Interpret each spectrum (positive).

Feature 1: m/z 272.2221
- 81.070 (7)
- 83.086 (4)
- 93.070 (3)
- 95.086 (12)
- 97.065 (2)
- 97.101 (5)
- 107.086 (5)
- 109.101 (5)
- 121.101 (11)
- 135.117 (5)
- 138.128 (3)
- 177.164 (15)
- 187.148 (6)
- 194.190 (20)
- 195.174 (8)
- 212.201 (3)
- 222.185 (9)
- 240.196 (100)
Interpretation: Composition C15H30NO3+; not identified further. Confidence 1.00. Retention time: 570 s.
Annotated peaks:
- 81.070 = C6H9+
- 83.086 = C6H11+
- 95.086 = C7H11+
- 97.101 = C7H13+
- 107.086 = C8H11+
- 109.101 = C8H13+
- 121.101 = C9H13+
- 135.117 = C10H15+
- 177.164 = C13H21+ (loss of C2H9NO3)
- 187.148 = C14H19+ (loss of CH11NO3)
- 194.190 = C13H24N+ (loss of C2H6O3)
- 195.174 = C13H23O+ (loss of C2H7NO2)
- 222.185 = C14H24NO+ (loss of CH6O2)
- 240.196 = C14H26NO2+ (loss of CH4O)

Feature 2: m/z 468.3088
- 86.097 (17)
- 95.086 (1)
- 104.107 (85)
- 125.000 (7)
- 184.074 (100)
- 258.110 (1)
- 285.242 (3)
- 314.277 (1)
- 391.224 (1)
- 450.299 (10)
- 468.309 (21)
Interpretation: Lipid: LPC 14:0 (C22H46NO7P, [M+H]+). The spectrum gives chain length, not branching or attachment site. Retention time: 571 s.
Annotated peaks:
- 86.097 = C5H12N+
- 104.107 = C5H14NO+
- 125.000 = C2H6O4P+
- 184.074 = C5H15NO4P+
- 450.299 = C22H45NO6P+ (loss of H2O)
- 468.309 = C22H47NO7P+ precursor

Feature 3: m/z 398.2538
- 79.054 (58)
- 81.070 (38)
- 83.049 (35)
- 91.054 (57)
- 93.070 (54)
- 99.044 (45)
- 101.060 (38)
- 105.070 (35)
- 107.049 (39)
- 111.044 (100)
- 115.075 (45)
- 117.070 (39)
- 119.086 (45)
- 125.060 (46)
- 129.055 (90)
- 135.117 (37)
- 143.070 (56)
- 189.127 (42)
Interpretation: Likely formula C21H32O6 ([M+NH4]+, ion C21H36NO6+). Confidence 0.86. Retention time: 576 s.
Annotated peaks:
- 79.054 = C6H7+
- 81.070 = C6H9+
- 83.049 = C5H7O+
- 91.054 = C7H7+
- 93.070 = C7H9+
- 99.044 = C5H7O2+
- 101.060 = C5H9O2+
- 105.070 = C8H9+
- 107.049 = C7H7O+
- 111.044 = C6H7O2+
- 115.075 = C6H11O2+
- 117.070 = C9H9+
- 119.086 = C9H11+
- 125.060 = C7H9O2+
- 129.055 = C6H9O3+
- 135.117 = C10H15+
- 143.070 = C7H11O3+
- 189.127 = C13H17O+

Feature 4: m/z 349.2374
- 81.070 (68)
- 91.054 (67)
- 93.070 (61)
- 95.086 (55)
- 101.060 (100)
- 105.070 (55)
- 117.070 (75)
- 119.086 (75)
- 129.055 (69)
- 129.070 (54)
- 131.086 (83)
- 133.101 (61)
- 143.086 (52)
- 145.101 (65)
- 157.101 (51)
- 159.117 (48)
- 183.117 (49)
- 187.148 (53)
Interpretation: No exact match. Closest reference: FA 20:4;O ([M+H-H2O]+ 303.2319), shifted by +46.0055 (+CH2O2). That gives C21H33O4+. Treat the relationship as a lead only. Retention time: 577 s.
Annotated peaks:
- 81.070 = C6H9+
- 91.054 = C7H7+
- 93.070 = C7H9+
- 95.086 = C7H11+
- 101.060 = C5H9O2+
- 105.070 = C8H9+
- 117.070 = C9H9+
- 119.086 = C9H11+
- 129.070 = C10H9+
- 131.086 = C10H11+
- 133.101 = C10H13+
- 143.086 = C11H11+
- 145.101 = C11H13+
- 157.101 = C12H13+
- 159.117 = C12H15+
- 183.117 = C14H15+
- 187.148 = C14H19+

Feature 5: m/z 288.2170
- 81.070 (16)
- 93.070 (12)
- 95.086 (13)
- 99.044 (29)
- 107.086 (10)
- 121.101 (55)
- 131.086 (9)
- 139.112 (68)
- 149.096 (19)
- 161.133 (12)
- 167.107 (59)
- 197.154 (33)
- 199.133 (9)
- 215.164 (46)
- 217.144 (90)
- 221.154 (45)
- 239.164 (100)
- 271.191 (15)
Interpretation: Composition C15H30NO4+; not identified further. Confidence 1.00. Retention time: 577 s.
Annotated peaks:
- 81.070 = C6H9+
- 93.070 = C7H9+
- 95.086 = C7H11+
- 99.044 = C5H7O2+
- 107.086 = C8H11+
- 121.101 = C9H13+
- 131.086 = C10H11+
- 139.112 = C9H15O+
- 149.096 = C10H13O+
- 161.133 = C12H17+
- 197.154 = C12H21O2+ (loss of C3H9NO2)
- 199.133 = C11H19O3+ (loss of C4H11NO)
- 215.164 = C12H23O3+ (loss of C3H7NO)
- 217.144 = C11H21O4+ (loss of C4H9N)
- 221.154 = C14H21O2+ (loss of CH9NO2)
- 239.164 = C14H23O3+ (loss of CH7NO)
- 271.191 = C15H27O4+ (loss of NH3)

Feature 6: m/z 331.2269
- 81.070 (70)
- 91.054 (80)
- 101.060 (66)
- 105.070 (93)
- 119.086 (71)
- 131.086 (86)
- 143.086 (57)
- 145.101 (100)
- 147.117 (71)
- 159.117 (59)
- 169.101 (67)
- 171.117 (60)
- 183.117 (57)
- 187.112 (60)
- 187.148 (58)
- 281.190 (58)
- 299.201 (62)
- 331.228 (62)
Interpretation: Composition C21H31O3+; not identified further. Confidence 1.00. Retention time: 577 s.
Annotated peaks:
- 81.070 = C6H9+
- 91.054 = C7H7+
- 101.060 = C5H9O2+
- 105.070 = C8H9+
- 119.086 = C9H11+
- 131.086 = C10H11+
- 143.086 = C11H11+
- 145.101 = C11H13+
- 147.117 = C11H15+
- 159.117 = C12H15+
- 169.101 = C13H13+
- 171.117 = C13H15+
- 183.117 = C14H15+
- 187.112 = C13H15O+
- 187.148 = C14H19+
- 281.190 = C20H25O+ (loss of CH6O2)
- 299.201 = C20H27O2+ (loss of CH4O)
- 331.228 = C21H31O3+ precursor

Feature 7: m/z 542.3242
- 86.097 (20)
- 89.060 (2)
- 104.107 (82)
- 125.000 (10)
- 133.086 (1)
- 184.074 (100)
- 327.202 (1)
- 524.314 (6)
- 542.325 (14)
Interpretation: Level 3: LPC 20:5 | C28H48NO7P | [M+H]+. Retention time: 578 s.
Annotated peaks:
- 86.097 = C5H12N+
- 104.107 = C5H14NO+
- 125.000 = C2H6O4P+
- 184.074 = C5H15NO4P+
- 524.314 = C28H47NO6P+ (loss of H2O)
- 542.325 = C28H49NO7P+ precursor

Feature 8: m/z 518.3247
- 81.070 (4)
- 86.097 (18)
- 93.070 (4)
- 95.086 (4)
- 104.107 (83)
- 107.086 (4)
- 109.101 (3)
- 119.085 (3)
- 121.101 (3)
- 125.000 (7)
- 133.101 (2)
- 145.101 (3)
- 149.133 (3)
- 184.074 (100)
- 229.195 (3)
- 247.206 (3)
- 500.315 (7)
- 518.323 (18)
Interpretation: Fragments are those of a lysophosphatidylcholine. Mass fits LPC 18:3, C26H48NO7P, as [M+H]+. Retention time: 580 s.
Annotated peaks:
- 86.097 = C5H12N+
- 93.070 = C7H9+
- 104.107 = C5H14NO+
- 125.000 = C2H6O4P+
- 184.074 = C5H15NO4P+
- 500.315 = C26H47NO6P+ (loss of H2O)
- 518.323 = C26H49NO7P+ precursor

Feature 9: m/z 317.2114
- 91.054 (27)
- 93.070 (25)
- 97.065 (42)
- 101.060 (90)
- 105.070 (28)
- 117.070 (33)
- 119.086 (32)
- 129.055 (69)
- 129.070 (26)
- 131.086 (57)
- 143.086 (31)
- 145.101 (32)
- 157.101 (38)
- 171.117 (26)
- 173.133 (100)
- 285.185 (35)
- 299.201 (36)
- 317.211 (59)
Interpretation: Composition C20H29O3+; not identified further. Confidence 1.00. Retention time: 581 s.
Annotated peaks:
- 91.054 = C7H7+
- 93.070 = C7H9+
- 97.065 = C6H9O+
- 101.060 = C5H9O2+
- 105.070 = C8H9+
- 117.070 = C9H9+
- 119.086 = C9H11+
- 129.055 = C6H9O3+
- 129.070 = C10H9+
- 131.086 = C10H11+
- 143.086 = C11H11+
- 145.101 = C11H13+
- 157.101 = C12H13+
- 171.117 = C13H15+
- 173.133 = C13H17+
- 285.185 = C19H25O2+ (loss of CH4O)
- 299.201 = C20H27O2+ (loss of H2O)
- 317.211 = C20H29O3+ precursor

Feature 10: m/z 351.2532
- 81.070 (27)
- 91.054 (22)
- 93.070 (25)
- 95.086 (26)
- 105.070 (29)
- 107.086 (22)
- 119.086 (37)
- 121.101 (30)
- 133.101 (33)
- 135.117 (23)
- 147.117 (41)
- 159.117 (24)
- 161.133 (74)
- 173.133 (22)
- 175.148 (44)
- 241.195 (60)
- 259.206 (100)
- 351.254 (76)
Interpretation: Composition C21H35O4+; not identified further. Confidence 1.00. Retention time: 583 s.
Annotated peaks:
- 81.070 = C6H9+
- 91.054 = C7H7+
- 93.070 = C7H9+
- 95.086 = C7H11+
- 105.070 = C8H9+
- 107.086 = C8H11+
- 119.086 = C9H11+
- 121.101 = C9H13+
- 133.101 = C10H13+
- 135.117 = C10H15+
- 147.117 = C11H15+
- 159.117 = C12H15+
- 161.133 = C12H17+
- 173.133 = C13H17+
- 175.148 = C13H19+
- 241.195 = C18H25+
- 259.206 = C18H27O+ (loss of C3H8O3)
- 351.254 = C21H35O4+ precursor

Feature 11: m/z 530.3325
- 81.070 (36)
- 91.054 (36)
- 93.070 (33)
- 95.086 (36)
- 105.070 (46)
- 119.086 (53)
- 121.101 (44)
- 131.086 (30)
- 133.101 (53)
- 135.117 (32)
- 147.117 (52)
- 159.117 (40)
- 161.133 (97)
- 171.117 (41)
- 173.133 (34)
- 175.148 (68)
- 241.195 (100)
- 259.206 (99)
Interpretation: Likely formula C27H44O9 ([M+NH4]+, ion C27H48NO9+). Confidence 0.97. Retention time: 584 s.
Annotated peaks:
- 81.070 = C6H9+
- 91.054 = C7H7+
- 93.070 = C7H9+
- 95.086 = C7H11+
- 105.070 = C8H9+
- 119.086 = C9H11+
- 121.101 = C9H13+
- 131.086 = C10H11+
- 133.101 = C10H13+
- 135.117 = C10H15+
- 147.117 = C11H15+
- 159.117 = C12H15+
- 161.133 = C12H17+
- 171.117 = C13H15+
- 173.133 = C13H17+
- 175.148 = C13H19+
- 241.195 = C18H25+
- 259.206 = C18H27O+

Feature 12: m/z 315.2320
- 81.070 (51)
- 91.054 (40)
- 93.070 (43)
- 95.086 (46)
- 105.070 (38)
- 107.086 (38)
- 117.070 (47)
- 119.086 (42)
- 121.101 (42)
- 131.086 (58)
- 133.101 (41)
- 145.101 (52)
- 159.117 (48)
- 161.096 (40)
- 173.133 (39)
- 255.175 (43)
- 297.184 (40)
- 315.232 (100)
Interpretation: Composition C21H31O2+; not identified further. Confidence 0.99. Retention time: 584 s.
Annotated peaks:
- 81.070 = C6H9+
- 91.054 = C7H7+
- 93.070 = C7H9+
- 95.086 = C7H11+
- 105.070 = C8H9+
- 107.086 = C8H11+
- 117.070 = C9H9+
- 119.086 = C9H11+
- 121.101 = C9H13+
- 131.086 = C10H11+
- 133.101 = C10H13+
- 145.101 = C11H13+
- 159.117 = C12H15+
- 161.096 = C11H13O+
- 173.133 = C13H17+
- 255.175 = C18H23O+ (loss of C3H8O)
- 315.232 = C21H31O2+ precursor

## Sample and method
Source given for the study: Ocean Environmental Samples
Acquired on: Q Exactive
Study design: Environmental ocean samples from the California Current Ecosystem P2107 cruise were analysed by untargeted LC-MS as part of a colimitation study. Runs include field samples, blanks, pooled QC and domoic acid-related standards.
Sample metadata: method: Q Exactive
Data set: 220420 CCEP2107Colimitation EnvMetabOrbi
